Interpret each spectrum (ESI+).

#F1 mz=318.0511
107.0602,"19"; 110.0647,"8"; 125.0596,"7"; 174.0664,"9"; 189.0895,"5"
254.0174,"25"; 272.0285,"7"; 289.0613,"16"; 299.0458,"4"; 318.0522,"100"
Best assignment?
C12H13N3O4S, seen as [M+Na]+; assigned to Acetyl-sulfamethoxazole, CC(=O)Nc1ccc(S(=O)(=O)Nc2cc(C)on2)cc1. Another ion of the same compound would help confirm this. Estimated probability 0.90. Retention 2.3 min.

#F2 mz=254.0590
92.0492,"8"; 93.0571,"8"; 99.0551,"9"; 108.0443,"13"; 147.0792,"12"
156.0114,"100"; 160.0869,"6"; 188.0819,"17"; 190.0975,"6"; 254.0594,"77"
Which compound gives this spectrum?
Likely formula C10H11N3O3S ([M+H]+, ion C10H12N3O3S+). Estimated probability 1.00. Retention 2.4 min.

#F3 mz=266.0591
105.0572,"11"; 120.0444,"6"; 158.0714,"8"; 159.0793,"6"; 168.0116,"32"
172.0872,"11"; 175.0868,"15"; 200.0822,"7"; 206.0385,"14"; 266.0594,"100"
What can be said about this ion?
Likely formula C11H11N3O3S ([M+H]+, ion C11H12N3O3S+). Estimated probability 0.94. Retention 2.3 min.
Ranked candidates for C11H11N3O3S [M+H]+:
  0.18 C=Nc1ccc(S(=O)(=O)Nc2cc(C)on2)cc1 (in silico)
  0.82 not listed

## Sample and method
Organism: Homo sapiens
Mass spectrometer: LTQ Velos ETD
Sample metadata: material: blood plasma; method: LC-MS/MS lipidomics positive mode; clinical group: undiagnosed disease network participant (proband or relative)
Study: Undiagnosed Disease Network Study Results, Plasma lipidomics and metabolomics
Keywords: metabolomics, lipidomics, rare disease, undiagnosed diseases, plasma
